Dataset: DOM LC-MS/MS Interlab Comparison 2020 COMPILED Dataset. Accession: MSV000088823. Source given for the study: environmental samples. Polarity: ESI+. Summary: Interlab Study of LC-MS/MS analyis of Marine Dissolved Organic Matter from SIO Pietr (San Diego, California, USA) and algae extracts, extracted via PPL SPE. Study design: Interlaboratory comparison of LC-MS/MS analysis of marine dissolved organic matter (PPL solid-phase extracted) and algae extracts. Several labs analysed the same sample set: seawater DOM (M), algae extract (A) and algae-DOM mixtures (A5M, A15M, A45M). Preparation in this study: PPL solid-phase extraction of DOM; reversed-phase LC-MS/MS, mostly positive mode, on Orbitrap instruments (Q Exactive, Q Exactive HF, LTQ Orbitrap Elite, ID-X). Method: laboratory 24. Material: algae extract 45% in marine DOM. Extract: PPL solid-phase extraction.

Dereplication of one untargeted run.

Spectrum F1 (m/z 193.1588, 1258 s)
69.0700; 90 [C5H9+] | 81.0699; 58 [C6H9+] | 93.0700; 129 [C7H9+] | 95.0492; 96 [C6H7O+ loss of C7H14] | 95.0856; 122 [C7H11+ loss of C6H10O] | 97.1013; 78 [C7H13+ loss of C6H8O] | 107.0856; 133 [C8H11+ loss of C5H10O] | 109.0649; 322 [C7H9O+ loss of C6H12] | 109.1013; 140 [C8H13+ loss of C5H8O] | 119.0857; 158 [C9H11+ loss of C4H10O] | 121.1013; 57 [C9H13+ loss of C4H8O] | 123.1169; 156 [C9H15+ loss of C4H6O] | 133.1013; 156 [C10H13+ loss of C3H8O] | 135.1169; 316 [C10H15+ loss of C3H6O] | 137.0963; 128 [C9H13O+ loss of C4H8] | 149.1326; 103 [C11H17+ loss of C2H4O] | 175.1483; 499 [C13H19+ loss of H2O] | 193.1589; 1000 [C13H21O+ (precursor)]
Interpretation: Ion formula C13H21O+; adduct and structure open.

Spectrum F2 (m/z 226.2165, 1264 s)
57.0702; 105 [C4H9+] | 69.0700; 243 [C5H9+] | 81.0700; 109 [C6H9+] | 83.0856; 206 [C6H11+] | 95.0857; 183 [C7H11+] | 97.1013; 267 [C7H13+] | 100.0758; 116 [C5H10NO+] | 109.1012; 157 [C8H13+] | 111.0806; 117 [C7H11O+] | 111.1170; 159 [C8H15+] | 114.0914; 121 [C6H12NO+] | 121.1012; 204 [C9H13+] | 125.0962; 114 [C8H13O+] | 135.1170; 225 | 149.1327; 105 [C11H17+ loss of C3H11NO] | 191.1796; 613 [C14H23+ loss of H2O + NH3] | 209.1902; 343 [C14H25O+ loss of NH3] | 226.2167; 1000 [C14H28NO+ (precursor)]
Interpretation: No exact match. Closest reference: FA 18:1 amide ([M+H]+ 282.2791), shifted by -56.0626 (-C4H8). (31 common, 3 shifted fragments) Ion C14H28NO+, neutral C14H27NO. Likely change: C4H8 fewer (shorter chain).

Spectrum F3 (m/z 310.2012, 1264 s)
57.0702; 100 [C4H9+] | 69.0701; 75 [C5H9+] | 97.0649; 275 [C6H9O+] | 101.0598; 52 [C5H9O2+] | 115.0391; 57 [C5H7O3+] | 121.1014; 47 [C9H13+] | 149.0964; 69 [C10H13O+] | 153.0548; 44 [C8H9O3+] | 163.1117; 51 [C11H15O+] | 191.1068; 87 [C12H15O2+] | 194.1262; 39 | 209.1170; 153 [C12H17O3+] | 222.1209; 51 | 225.1124; 79 [C12H17O4+ loss of C5H11N] | 264.2318; 57 | 265.1802; 1000 [C16H25O3+ loss of CH3NO] | 278.2195; 83 | 310.2032; 42 [C17H28NO4+ (precursor)]
Interpretation: Ion formula C17H28NO4+; adduct and structure open.

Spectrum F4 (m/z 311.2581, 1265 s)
57.0702; 431 [C4H9+] | 71.0857; 335 [C5H11+] | 81.0700; 356 [C6H9+] | 95.0856; 435 [C7H11+] | 99.0806; 523 [C6H11O+] | 107.0854; 155 [C8H11+] | 109.1012; 269 [C8H13+] | 121.1011; 196 [C9H13+] | 135.1169; 249 [C10H15+] | 147.1168; 395 [C11H15+] | 163.1482; 208 [C12H19+] | 165.1274; 182 [C11H17O+] | 195.1017; 228 | 243.2110; 190 [C18H27+ loss of CH8O3] | 261.1859; 159 | 261.2216; 269 [C18H29O+ loss of CH6O2] | 279.1961; 322 | 279.2320; 1000 [C18H31O2+ loss of CH4O]
Interpretation: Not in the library, but it fragments like FA 18:2;O offset by +14.0157 = +CH2. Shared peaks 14, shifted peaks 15. Likely C19H34O3, observed as [M+H]+. The formula is firmer than the structure.

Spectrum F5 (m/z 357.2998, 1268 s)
57.0702; 191 [C4H9+] | 67.0544; 200 [C5H7+] | 69.0700; 336 [C5H9+] | 81.0701; 300 [C6H9+] | 83.0856; 427 [C6H11+] | 95.0856; 513 [C7H11+] | 97.1012; 352 [C7H13+] | 107.0855; 187 [C8H11+] | 109.1014; 390 [C8H13+] | 111.1169; 198 [C8H15+] | 121.1013; 404 [C9H13+] | 135.1169; 403 [C10H15+] | 149.1326; 232 [C11H17+] | 163.1483; 175 [C12H19+] | 247.2419; 400 [C18H31+] | 265.2528; 839 [C18H33O+ loss of C3H8O3] | 339.2896; 922 [C21H39O3+ loss of H2O] | 357.2998; 1000 [C21H41O4+ (precursor)]
Interpretation: MG 18:1, C21H40O4, [M+H]+ (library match).

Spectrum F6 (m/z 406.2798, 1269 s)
97.1014; 103 [C7H13+] | 107.0859; 74 [C8H11+] | 125.0963; 83 [C8H13O+] | 133.1013; 633 [C10H13+] | 151.1118; 447 [C10H15O+] | 157.1227; 110 [C9H17O2+] | 161.0962; 308 [C11H13O+] | 173.1177; 264 [C9H17O3+] | 179.1068; 1000 [C11H15O2+] | 183.1382; 216 [C11H19O2+] | 187.1332; 165 [C10H19O3+] | 197.1176; 145 [C11H17O3+] | 211.1331; 757 [C12H19O3+] | 218.7780; 150 | 229.1437; 257 [C12H21O4+] | 243.1594; 431 [C13H23O4+] | 261.1692; 117 [C13H25O5+] | 307.2274; 77 [C19H31O3+ loss of CH9NO4]
Interpretation: C20H40NO7+; most likely C20H36O7 as [M+NH4]+. No structure assigned.

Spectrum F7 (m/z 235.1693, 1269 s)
57.0702; 46 [C4H9+] | 93.0700; 19 [C7H9+] | 95.0856; 39 [C7H11+] | 107.0856; 27 [C8H11+] | 119.0856; 33 [C9H11+] | 121.1012; 27 [C9H13+] | 133.1012; 30 [C10H13+] | 135.1168; 18 [C10H15+] | 147.1171; 36 [C11H15+ loss of C4H8O2] | 161.0962; 22 [C11H13O+ loss of C4H10O] | 161.1323; 27 [C12H17+ loss of C3H6O2] | 175.1483; 140 [C13H19+ loss of C2H4O2] | 179.1068; 152 [C11H15O2+ loss of C4H8] | 189.1638; 22 [C14H21+ loss of CH2O2] | 203.1434; 25 [C14H19O+ loss of CH4O] | 217.1589; 52 [C15H21O+ loss of H2O] | 217.1950; 49 | 235.1694; 1000 [C15H23O2+ (precursor)]
Interpretation: Ion formula C15H23O2+; adduct and structure open.

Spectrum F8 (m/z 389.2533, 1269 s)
97.1011; 95 [C7H13+] | 109.1015; 227 [C8H13+] | 119.0856; 97 [C9H11+] | 125.0964; 234 [C8H13O+] | 133.1013; 728 [C10H13+] | 151.1119; 464 [C10H15O+] | 157.1225; 166 [C9H17O2+] | 161.0962; 325 [C11H13O+] | 173.1175; 431 [C9H17O3+] | 179.1068; 1000 [C11H15O2+] | 183.1384; 219 [C11H19O2+] | 187.1334; 192 [C10H19O3+] | 197.1175; 129 [C11H17O3+] | 211.1331; 586 [C12H19O3+] | 229.1439; 188 [C12H21O4+] | 243.1598; 182 [C13H23O4+] | 371.2216; 111 | 389.2544; 480 [C20H37O7+ (precursor)]
Interpretation: C20H37O7+; most likely C20H36O7 as [M+H]+. No structure assigned.

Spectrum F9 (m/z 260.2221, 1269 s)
57.0702; 41 [C4H9+] | 81.0700; 45 [C6H9+] | 83.0857; 57 [C6H11+] | 85.0648; 154 [C5H9O+] | 95.0857; 186 [C7H11+] | 109.1014; 204 [C8H13+] | 119.0855; 34 | 133.1011; 37 | 151.1482; 37 | 165.1640; 299 [C12H21+ loss of C2H9NO3] | 175.1485; 209 [C13H19+ loss of CH11NO3] | 183.1748; 88 [C12H23O+ loss of C2H7NO2] | 193.1590; 180 [C13H21O+ loss of CH9NO2] | 211.1696; 230 [C13H23O2+ loss of CH7NO] | 217.1969; 42 | 217.2097; 58 | 229.1802; 1000 [C13H25O3+ loss of CH5N] | 243.1957; 187 [C14H27O3+ loss of NH3]
Interpretation: Ion formula C14H30NO3+; adduct and structure open. Class: Fatty Acyls.

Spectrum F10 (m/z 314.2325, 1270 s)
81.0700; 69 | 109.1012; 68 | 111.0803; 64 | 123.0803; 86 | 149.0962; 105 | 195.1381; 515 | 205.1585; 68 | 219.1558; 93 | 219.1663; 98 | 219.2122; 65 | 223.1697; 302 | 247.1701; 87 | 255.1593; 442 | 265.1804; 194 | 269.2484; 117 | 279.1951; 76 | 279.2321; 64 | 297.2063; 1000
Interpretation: Not annotated.

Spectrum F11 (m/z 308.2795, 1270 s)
57.0702; 165 [C4H9+] | 71.0856; 283 [C5H11+] | 77.9965; 34 | 83.0855; 56 [C6H11+] | 85.1013; 228 [C6H13+] | 89.0598; 890 | 107.0706; 71 [C4H11O3+] | 125.0965; 32 | 133.0861; 393 | 141.1639; 42 [C10H21+] | 151.0966; 1000 [C6H15O4+] | 152.1149; 33 | 185.1902; 51 | 229.2172; 44 [C14H29O2+ loss of C2H9NO2] | 258.1938; 39 | 276.1669; 34 | 276.1956; 60 | 291.2531; 628 [C16H35O4+ loss of NH3]
Interpretation: C16H38NO4+; most likely C16H34O4 as [M+NH4]+. No structure assigned. Class: Organooxygen compounds.
Possible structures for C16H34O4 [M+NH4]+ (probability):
- 2-[2-(2-decoxyethoxy)ethoxy]ethanol, CCCCCCCCCCOCCOCCOCCO (0.49)
- 2-[2-[2-(8-methylnonoxy)ethoxy]ethoxy]ethanol, CC(C)CCCCCCCOCCOCCOCCO (0.14)
- 2-[2-[2-(3-methylnonoxy)ethoxy]ethoxy]ethanol, CCCCCCC(C)CCOCCOCCOCCO (0.06)
- 2-[2-[2-(7-methylnonoxy)ethoxy]ethoxy]ethanol, CCC(C)CCCCCCOCCOCCOCCO (0.04)
- something else (0.27)

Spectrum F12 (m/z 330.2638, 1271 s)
81.0699; 218 [C6H9+] | 95.0855; 213 [C7H11+] | 107.0855; 174 [C8H11+] | 109.0648; 193 [C7H9O+] | 121.1012; 166 [C9H13+] | 135.1168; 232 [C10H15+] | 147.1168; 249 [C11H15+] | 153.0910; 231 [C9H13O2+] | 159.1170; 385 [C12H15+] | 177.1274; 201 [C12H17O+] | 202.1678; 299 | 213.1638; 239 [C16H21+] | 220.1779; 294 | 231.1747; 440 [C16H23O+ loss of C2H13NO3] | 249.1850; 911 [C16H25O2+ loss of C2H11NO2] | 252.2043; 442 | 263.2006; 1000 [C17H27O2+ loss of CH9NO2] | 281.2111; 811 [C17H29O3+ loss of CH7NO]
Interpretation: C18H36NO4+; most likely C18H32O4 as [M+NH4]+. No structure assigned.

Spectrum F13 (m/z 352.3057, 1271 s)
57.0702; 122 [C4H9+] | 71.0856; 156 [C5H11+] | 85.1012; 155 [C6H13+] | 89.0597; 803 | 95.0857; 38 | 107.0702; 102 [C4H11O3+] | 133.0859; 458 | 138.0498; 131 | 141.1638; 33 | 151.0966; 80 [C6H15O4+] | 177.1123; 129 | 195.1228; 534 [C8H19O5+] | 221.1177; 43 | 229.2159; 76 | 273.2428; 47 [C16H33O3+ loss of C2H9NO2] | 335.2566; 56 | 335.2793; 1000 [C18H39O5+ loss of NH3] | 350.1133; 31
Interpretation: C18H42NO5+; most likely C18H38O5 as [M+NH4]+. No structure assigned. Class: Organooxygen compounds.
Possible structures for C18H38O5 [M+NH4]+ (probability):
- 2-[2-[2-(2-decoxyethoxy)ethoxy]ethoxy]ethanol, CCCCCCCCCCOCCOCCOCCOCCO (0.37)
- 2-[2-[2-[2-(8-methylnonoxy)ethoxy]ethoxy]ethoxy]ethanol, CC(C)CCCCCCCOCCOCCOCCOCCO (0.05)
- something else (0.58)

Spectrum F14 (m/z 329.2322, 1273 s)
67.0544; 164 [C5H7+] | 81.0700; 287 [C6H9+] | 95.0856; 376 [C7H11+] | 109.1013; 211 [C8H13+] | 119.0856; 138 [C9H11+] | 121.1013; 263 [C9H13+] | 123.1169; 179 [C9H15+] | 133.1013; 113 [C10H13+] | 135.1170; 295 [C10H15+] | 137.0962; 162 [C9H13O+] | 201.1638; 695 [C15H21+] | 203.1797; 163 [C15H23+] | 219.1746; 522 [C15H23O+] | 221.1898; 171 [C15H25O+] | 247.1696; 177 [C16H23O2+ loss of C2H10O3] | 251.2008; 1000 [C16H27O2+ loss of C2H6O3] | 265.1799; 191 [C16H25O3+ loss of C2H8O2] | 283.1904; 174 [C16H27O4+ loss of C2H6O]
Interpretation: C18H33O5+; most likely C18H32O5 as [M+H]+. No structure assigned.

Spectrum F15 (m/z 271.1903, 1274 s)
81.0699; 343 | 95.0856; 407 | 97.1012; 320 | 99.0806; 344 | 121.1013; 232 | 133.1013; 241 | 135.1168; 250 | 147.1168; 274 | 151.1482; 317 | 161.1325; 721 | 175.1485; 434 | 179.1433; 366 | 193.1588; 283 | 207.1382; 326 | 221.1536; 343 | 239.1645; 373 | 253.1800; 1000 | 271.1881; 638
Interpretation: No annotation.

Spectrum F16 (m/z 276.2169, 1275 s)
81.0699; 75 [C6H9+] | 93.0700; 78 [C7H9+] | 95.0857; 65 [C7H11+] | 121.1013; 60 [C9H13+] | 133.1014; 61 [C10H13+] | 135.1169; 286 [C10H15+] | 149.1326; 689 [C11H17+] | 159.1171; 294 [C12H15+] | 167.1431; 117 [C11H19O+] | 177.1275; 973 [C12H17O+ loss of C2H13NO3] | 195.1378; 135 [C12H19O2+ loss of C2H11NO2] | 199.1690; 88 [C12H23O2+ loss of C2H7NO2] | 209.1537; 1000 [C13H21O2+ loss of CH9NO2] | 213.1130; 49 | 213.1483; 76 [C12H21O3+ loss of C2H9NO] | 219.0210; 72 | 245.1749; 874 [C13H25O4+ loss of CH5N] | 259.1907; 155 [C14H27O4+ loss of NH3]
Interpretation: C14H30NO4+; most likely C14H26O4 as [M+NH4]+. No structure assigned. Class: Fatty Acyls.

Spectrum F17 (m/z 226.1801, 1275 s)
81.0699; 46 [C6H9+] | 93.0699; 33 | 95.0855; 42 [C7H11+] | 96.0809; 43 | 107.0856; 44 [C8H11+] | 110.0964; 70 [C7H12N+] | 121.1015; 43 [C9H13+] | 124.1121; 131 [C8H14N+] | 138.1278; 84 [C9H16N+ loss of C4H8O2] | 163.1482; 75 [C12H19+ loss of CH5NO2] | 180.1748; 1000 [C12H22N+ loss of CH2O2] | 190.1594; 50 | 226.1800; 467 [C13H24NO2+ (precursor)]
Interpretation: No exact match. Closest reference: 2-amino-3-hydroxynonanoic acid, CCCCCCC(O)C(N)C(=O)O ([M+H-H2O]+ 172.1332), shifted by +54.0470 (+C4H6). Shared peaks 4, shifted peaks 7. Ion formula C13H24NO2+. The formula is firmer than the structure.

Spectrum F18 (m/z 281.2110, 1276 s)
71.0493; 307 [C4H7O+] | 81.0699; 195 [C6H9+] | 93.0699; 197 [C7H9+] | 95.0856; 232 [C7H11+] | 121.1012; 218 [C9H13+] | 123.0805; 248 [C8H11O+] | 133.1015; 193 [C10H13+] | 135.1168; 215 [C10H15+] | 139.0756; 234 [C8H11O2+] | 145.1013; 242 [C11H13+] | 147.1168; 231 [C11H15+] | 161.1328; 212 [C12H17+] | 163.1122; 192 [C11H15O+] | 213.1641; 220 [C16H21+ loss of CH8O3] | 231.1747; 437 [C16H23O+ loss of CH6O2] | 249.1852; 1000 [C16H25O2+ loss of CH4O] | 263.2007; 333 [C17H27O2+ loss of H2O] | 281.2110; 649 [C17H29O3+ (precursor)]
Interpretation: Ion formula C17H29O3+; adduct and structure open.

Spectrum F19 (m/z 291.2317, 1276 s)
81.0700; 105 [C6H9+] | 93.0699; 181 [C7H9+] | 95.0857; 126 [C7H11+] | 107.0856; 136 [C8H11+] | 109.1011; 105 [C8H13+] | 119.0856; 129 [C9H11+] | 121.1013; 173 [C9H13+] | 133.1013; 213 [C10H13+] | 135.1169; 200 [C10H15+] | 147.1169; 159 [C11H15+] | 149.1324; 116 [C11H17+] | 157.1015; 139 [C12H13+] | 171.1171; 128 | 175.1485; 156 [C13H19+] | 217.1952; 133 [C16H25+ loss of C3H6O2] | 241.1953; 160 [C18H25+ loss of CH6O2] | 259.2057; 212 [C18H27O+ loss of CH4O] | 291.2317; 1000 [C19H31O2+ (precursor)]
Interpretation: Ion formula C19H31O2+; adduct and structure open.

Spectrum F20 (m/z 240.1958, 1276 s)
81.0699; 43 [C6H9+] | 95.0856; 33 | 107.0856; 32 | 110.0967; 53 [C7H12N+] | 121.1011; 47 [C9H13+] | 124.1122; 122 [C8H14N+] | 138.1278; 82 [C9H16N+] | 163.1482; 78 [C12H19+ loss of C2H7NO2] | 180.1748; 1000 [C12H22N+ loss of C2H4O2] | 190.1592; 42 [C13H20N+ loss of CH6O2] | 208.1700; 44 [C13H22NO+ loss of CH4O] | 226.1803; 872 [C13H24NO2+ loss of CH2]
Interpretation: Ion formula C14H26NO2+; adduct and structure open.

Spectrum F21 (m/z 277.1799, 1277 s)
57.0702; 183 [C4H9+] | 95.0857; 46 [C7H11+] | 121.1013; 59 [C9H13+] | 133.1014; 45 [C10H13+] | 135.1167; 73 [C10H15+] | 147.1169; 48 [C11H15+] | 149.1327; 48 [C11H17+] | 151.1119; 54 [C10H15O+] | 161.0961; 618 [C11H13O+] | 165.0546; 303 [C9H9O3+] | 175.1119; 140 [C12H15O+] | 179.1068; 222 [C11H15O2+ loss of C6H10O] | 203.1067; 451 [C13H15O2+ loss of C4H10O] | 217.1589; 55 [C15H21O+ loss of C2H4O2] | 219.1384; 47 [C14H19O2+ loss of C3H6O] | 221.1173; 1000 [C13H17O3+ loss of C4H8] | 245.1539; 60 [C16H21O2+ loss of CH4O] | 277.1795; 177 [C17H25O3+ (precursor)]
Interpretation: Ion formula C17H25O3+; adduct and structure open.

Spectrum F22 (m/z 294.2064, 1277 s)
57.0702; 65 [C4H9+] | 161.0962; 231 [C11H13O+] | 165.0548; 92 [C9H9O3+] | 175.1118; 67 [C12H15O+] | 179.1068; 48 [C11H15O2+] | 203.1067; 341 | 221.1174; 1000 [C13H17O3+ loss of C4H11N] | 277.1800; 61 [C17H25O3+ loss of NH3]
Interpretation: Ion formula C17H28NO3+; adduct and structure open.

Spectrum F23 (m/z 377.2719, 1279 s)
69.0700; 262 [C5H9+] | 71.0856; 231 [C5H11+] | 81.0699; 295 [C6H9+] | 83.0855; 413 [C6H11+] | 95.0855; 355 [C7H11+] | 97.1011; 346 [C7H13+] | 109.1011; 267 [C8H13+] | 111.1168; 236 [C8H15+] | 121.1013; 316 [C9H13+] | 123.1167; 258 [C9H15+] | 133.1012; 285 [C10H13+] | 141.1275; 319 [C9H17O+] | 161.1322; 221 [C12H17+] | 165.1275; 242 [C11H17O+] | 245.2265; 795 [C18H29+] | 263.2370; 809 [C18H31O+] | 299.2587; 407 [C18H35O3+ loss of C2H6OS] | 377.2712; 1000 [C20H41O4S+ (precursor)]
Interpretation: Formula only (level 4): C20H40O4S, [M+H]+.

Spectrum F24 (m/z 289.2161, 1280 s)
91.0543; 94 [C7H7+] | 95.0854; 98 [C7H11+] | 105.0700; 188 [C8H9+] | 119.0856; 221 [C9H11+] | 133.1012; 259 [C10H13+] | 145.1015; 130 [C11H13+] | 147.1171; 180 [C11H15+] | 159.1170; 200 [C12H15+] | 161.1323; 111 [C12H17+] | 173.1326; 87 [C13H17+] | 183.1171; 85 | 211.1484; 76 [C16H19+ loss of C3H10O2] | 215.1068; 172 | 229.1586; 116 [C16H21O+ loss of C3H8O] | 239.1797; 78 [C18H23+ loss of CH6O2] | 257.1537; 134 | 257.1904; 144 [C18H25O+ loss of CH4O] | 289.2163; 1000 [C19H29O2+ (precursor)]
Interpretation: Ion formula C19H29O2+; adduct and structure open.

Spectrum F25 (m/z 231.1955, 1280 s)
55.0545; 99 [C4H7+] | 69.0700; 179 [C5H9+] | 81.0699; 249 [C6H9+] | 83.0856; 284 [C6H11+] | 93.0700; 158 [C7H9+] | 95.0856; 196 [C7H11+] | 97.0649; 147 [C6H9O+] | 97.1013; 302 [C7H13+] | 107.0855; 289 [C8H11+] | 111.0805; 118 [C7H11O+] | 121.1012; 428 [C9H13+] | 135.1169; 281 [C10H15+ loss of C3H12O3] | 139.1118; 254 | 153.1275; 189 [C10H17O+ loss of C3H10O2] | 163.1482; 1000 [C12H19+ loss of CH8O3] | 171.1167; 103 | 181.1587; 437 [C12H21O+ loss of CH6O2] | 217.1435; 259
Interpretation: Level 3: related to the [M+H]+ ion of 12-Hydroxy lauric acid, O=C(O)CCCCCCCCCCCO, with +CH2 (+14.0157 Da). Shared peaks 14, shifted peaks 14. Ion C13H27O3+, neutral C13H26O3. Reads as one more CH2 (methylated form or homolog). The scaffold is a hypothesis.

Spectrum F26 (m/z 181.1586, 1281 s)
55.0545; 68 [C4H7+] | 69.0700; 89 [C5H9+] | 81.0699; 181 [C6H9+] | 83.0856; 181 [C6H11+ loss of C6H10O] | 93.0699; 169 [C7H9+ loss of C5H12O] | 95.0856; 149 [C7H11+ loss of C5H10O] | 97.0648; 127 [C6H9O+ loss of C6H12] | 97.1013; 135 [C7H13+ loss of C5H8O] | 107.0856; 339 [C8H11+ loss of C4H10O] | 109.1012; 91 [C8H13+ loss of C4H8O] | 111.0804; 118 [C7H11O+ loss of C5H10] | 121.1012; 393 [C9H13+ loss of C3H8O] | 123.0805; 131 [C8H11O+ loss of C4H10] | 125.0961; 87 [C8H13O+ loss of C4H8] | 135.1168; 206 [C10H15+ loss of C2H6O] | 163.1119; 129 | 163.1482; 811 [C12H19+ loss of H2O] | 181.1587; 1000 [C12H21O+ (precursor)]
Interpretation: Ion formula C12H21O+; adduct and structure open.

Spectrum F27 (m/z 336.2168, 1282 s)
54.0003; 7 | 54.0838; 7 | 67.9954; 8 | 152.1070; 24 [C9H14NO+] | 164.1072; 24 [C10H14NO+] | 168.1024; 9 [C9H14NO2+] | 178.0864; 44 [C10H12NO2+] | 196.0976; 13 [C10H14NO3+] | 210.1125; 29 [C11H16NO3+] | 220.1334; 192 [C13H18NO2+] | 258.1855; 81 [C17H24NO+ loss of C2H6O3] | 260.2007; 56 [C17H26NO+ loss of C2H4O3] | 276.1960; 117 [C17H26NO2+ loss of C2H4O2] | 286.1801; 192 [C18H24NO2+ loss of CH6O2] | 318.2123; 9 | 336.2170; 1000 [C19H30NO4+ (precursor)]
Interpretation: Ion formula C19H30NO4+; adduct and structure open.

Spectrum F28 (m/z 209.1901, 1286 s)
81.0699; 26 [C6H9+] | 83.0492; 52 [C5H7O+] | 83.0856; 29 [C6H11+] | 93.0700; 28 [C7H9+] | 95.0856; 75 [C7H11+] | 97.0648; 28 [C6H9O+] | 107.0855; 36 [C8H11+] | 109.1014; 39 [C8H13+] | 111.0805; 75 [C7H11O+ loss of C7H14] | 121.1013; 32 [C9H13+ loss of C5H12O] | 125.0962; 67 [C8H13O+ loss of C6H12] | 135.1169; 85 [C10H15+ loss of C4H10O] | 149.1326; 49 [C11H17+ loss of C3H8O] | 153.1275; 140 [C10H17O+ loss of C4H8] | 167.1432; 178 [C11H19O+ loss of C3H6] | 177.1275; 38 | 191.1796; 44 [C14H23+ loss of H2O] | 209.1902; 1000 [C14H25O+ (precursor)]
Interpretation: Ion formula C14H25O+; adduct and structure open.

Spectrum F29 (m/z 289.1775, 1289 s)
91.0544; 126 [C7H7+] | 93.0700; 71 [C7H9+] | 95.0855; 96 [C7H11+] | 105.0700; 166 [C8H9+] | 119.0858; 275 [C9H11+] | 133.1013; 354 [C10H13+] | 145.1013; 118 [C11H13+] | 147.1171; 245 [C11H15+] | 159.1170; 158 [C12H15+] | 161.1325; 104 [C12H17+] | 173.1326; 146 [C13H17+] | 187.1120; 73 [C13H15O+] | 197.1324; 80 [C15H17+ loss of CH9NaO3] | 229.1591; 167 [C16H21O+ loss of H5NaO2] | 257.1538; 120 | 257.1902; 156 | 261.2216; 90 | 289.1779; 1000 [C16H26NaO3+ (precursor)]
Interpretation: Ion formula C16H26NaO3+; adduct and structure open. This ion alone may not settle the call.
